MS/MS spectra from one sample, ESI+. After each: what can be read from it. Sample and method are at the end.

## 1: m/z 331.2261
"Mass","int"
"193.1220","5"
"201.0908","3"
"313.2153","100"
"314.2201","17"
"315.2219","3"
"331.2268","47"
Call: [M+H]+ of C21H30O3; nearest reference CCCCCc1cc(O)c2c(c1)OC(C)(C)C1CCC(CO)=CC21, or a close isomer. RT 4.9 min.
Peaks: 193.1220 = C12H17O2+; 201.0908 = C13H13O2+; 313.2153 = C21H29O2+ (H2O lost); 331.2268 = C21H31O3+ (precursor)

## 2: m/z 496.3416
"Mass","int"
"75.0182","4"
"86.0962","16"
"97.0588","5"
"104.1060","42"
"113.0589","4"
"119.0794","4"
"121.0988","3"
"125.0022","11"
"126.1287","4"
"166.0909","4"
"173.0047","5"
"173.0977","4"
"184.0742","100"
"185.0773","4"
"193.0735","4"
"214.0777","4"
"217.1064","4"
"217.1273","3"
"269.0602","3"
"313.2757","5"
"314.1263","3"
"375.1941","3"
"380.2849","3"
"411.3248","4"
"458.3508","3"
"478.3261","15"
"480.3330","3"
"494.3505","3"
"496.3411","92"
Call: lysophosphatidylcholine; LPC 16:0; C24H50NO7P; [M+H]+. RT 4.8 min.
Peaks: 86.0962 = C5H12N+; 104.1060 = C5H14NO+; 184.0742 = C12H10NO+; 478.3261 = C24H49NO6P+ (H2O lost); 496.3411 = C24H51NO7P+ (precursor)

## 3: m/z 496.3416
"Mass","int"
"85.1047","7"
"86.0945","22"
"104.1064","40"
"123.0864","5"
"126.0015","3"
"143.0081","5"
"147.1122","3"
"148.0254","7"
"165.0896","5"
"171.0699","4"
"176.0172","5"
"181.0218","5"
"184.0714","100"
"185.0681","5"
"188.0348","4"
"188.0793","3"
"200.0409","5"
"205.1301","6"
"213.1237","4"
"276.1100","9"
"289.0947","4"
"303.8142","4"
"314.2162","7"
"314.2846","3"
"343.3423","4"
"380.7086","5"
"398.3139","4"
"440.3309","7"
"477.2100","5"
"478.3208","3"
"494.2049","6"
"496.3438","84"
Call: lysophosphatidylcholine; LPC 16:0; C24H50NO7P; [M+H]+. RT 4.8 min.
Peaks: 104.1064 = C5H14NO+; 165.0896 = C10H13O2+; 184.0714 = C9H12O4+•; 496.3438 = C24H51NO7P+ (precursor)

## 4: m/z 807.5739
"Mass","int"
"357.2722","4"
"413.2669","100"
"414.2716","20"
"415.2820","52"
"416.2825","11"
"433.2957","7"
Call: Ion formula C48H80NaO8+; adduct and structure open. Class: Steroids and steroid derivatives. Estimated probability 0.96. RT 4.3 min.
Peaks: 433.2957 = C26H41O5+

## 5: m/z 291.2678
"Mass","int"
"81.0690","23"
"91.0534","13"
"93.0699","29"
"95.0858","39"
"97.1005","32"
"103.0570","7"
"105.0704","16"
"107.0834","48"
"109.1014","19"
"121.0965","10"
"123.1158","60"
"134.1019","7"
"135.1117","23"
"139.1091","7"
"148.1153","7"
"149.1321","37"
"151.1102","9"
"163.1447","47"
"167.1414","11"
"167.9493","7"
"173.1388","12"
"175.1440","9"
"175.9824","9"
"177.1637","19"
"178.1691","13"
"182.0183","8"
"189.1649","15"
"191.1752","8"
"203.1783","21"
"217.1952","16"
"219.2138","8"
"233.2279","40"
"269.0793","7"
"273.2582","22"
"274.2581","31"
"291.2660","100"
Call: Ion formula C20H35O+; adduct and structure open. Estimated probability 1.00. RT 5.2 min.
Peaks: 81.0690 = C6H9+; 91.0534 = C7H7+; 93.0699 = C7H9+; 95.0858 = C7H11+; 97.1005 = C7H13+; 105.0704 = C8H9+; 109.1014 = C8H13+; 123.1158 = C9H15+; 149.1321 = C11H17+; 151.1102 = C10H15O+; 167.1414 = C11H19O+; 177.1637 = C13H21+; 203.1783 = C15H23+ (C5H12O lost); 217.1952 = C16H25+ (C4H10O lost); 273.2582 = C20H33+ (H2O lost); 291.2660 = C20H35O+ (precursor)

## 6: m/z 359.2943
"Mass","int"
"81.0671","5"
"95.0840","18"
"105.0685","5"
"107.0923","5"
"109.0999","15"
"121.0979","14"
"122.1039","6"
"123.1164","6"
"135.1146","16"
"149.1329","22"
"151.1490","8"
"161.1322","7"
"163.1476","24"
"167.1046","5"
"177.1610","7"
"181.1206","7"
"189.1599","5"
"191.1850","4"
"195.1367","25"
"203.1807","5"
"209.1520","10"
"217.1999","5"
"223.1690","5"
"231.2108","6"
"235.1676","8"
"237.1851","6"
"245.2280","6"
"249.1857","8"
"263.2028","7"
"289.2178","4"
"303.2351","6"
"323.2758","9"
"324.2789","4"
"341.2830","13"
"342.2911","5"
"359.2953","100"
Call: Ion formula C24H39O2+; adduct and structure open. Estimated probability 1.00. RT 5.1 min.
Peaks: 105.0685 = C8H9+; 109.0999 = C8H13+; 123.1164 = C9H15+; 149.1329 = C11H17+; 161.1322 = C12H17+; 163.1476 = C12H19+; 181.1206 = C11H17O2+; 195.1367 = C12H19O2+; 209.1520 = C13H21O2+; 223.1690 = C14H23O2+; 231.2108 = C17H27+; 235.1676 = C15H23O2+; 237.1851 = C15H25O2+; 341.2830 = C24H37O+ (H2O lost); 342.2911 = C24H38O+•; 359.2953 = C24H39O2+ (precursor)

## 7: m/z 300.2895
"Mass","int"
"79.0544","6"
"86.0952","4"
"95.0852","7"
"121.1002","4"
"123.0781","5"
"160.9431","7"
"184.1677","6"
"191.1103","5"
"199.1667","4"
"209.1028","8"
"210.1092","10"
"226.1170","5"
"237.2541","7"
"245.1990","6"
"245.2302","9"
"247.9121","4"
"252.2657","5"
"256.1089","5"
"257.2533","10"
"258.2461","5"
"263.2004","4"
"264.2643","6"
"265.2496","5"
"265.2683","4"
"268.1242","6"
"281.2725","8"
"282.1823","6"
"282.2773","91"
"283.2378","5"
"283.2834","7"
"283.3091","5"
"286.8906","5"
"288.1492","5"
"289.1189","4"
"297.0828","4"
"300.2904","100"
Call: Ion formula C18H38NO2+; adduct and structure open. Estimated probability 1.00. RT 4.3 min.
Peaks: 79.0544 = C6H7+; 86.0952 = C5H12N+; 95.0852 = C7H11+; 121.1002 = C9H13+; 184.1677 = C11H22NO+; 282.2773 = C18H36NO+ (H2O lost); 300.2904 = C18H38NO2+ (precursor)

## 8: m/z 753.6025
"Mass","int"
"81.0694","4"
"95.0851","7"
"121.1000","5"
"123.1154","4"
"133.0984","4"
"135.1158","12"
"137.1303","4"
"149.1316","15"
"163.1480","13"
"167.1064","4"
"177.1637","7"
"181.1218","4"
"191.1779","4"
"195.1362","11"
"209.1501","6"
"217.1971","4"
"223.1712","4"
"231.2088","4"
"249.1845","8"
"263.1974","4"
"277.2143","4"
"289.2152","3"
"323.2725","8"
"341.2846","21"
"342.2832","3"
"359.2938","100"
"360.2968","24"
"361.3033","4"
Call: Ion formula C48H81O6+; adduct and structure open. Class: Steroids and steroid derivatives. Estimated probability 1.00. RT 5.3 min.
Peaks: 95.0851 = C7H11+; 121.1000 = C9H13+; 135.1158 = C10H15+; 149.1316 = C11H17+; 163.1480 = C12H19+; 177.1637 = C13H21+; 195.1362 = C12H19O2+; 231.2088 = C17H27+; 249.1845 = C16H25O2+; 323.2725 = C24H35+; 341.2846 = C24H37O+; 359.2938 = C24H39O2+

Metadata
Source: Homo sapiens
Mass spectrometer: maXis
Extract: methanol-water (1:1)
Clinical group: healthy
Method: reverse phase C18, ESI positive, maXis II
Material: feces
Title: twin study
Accession: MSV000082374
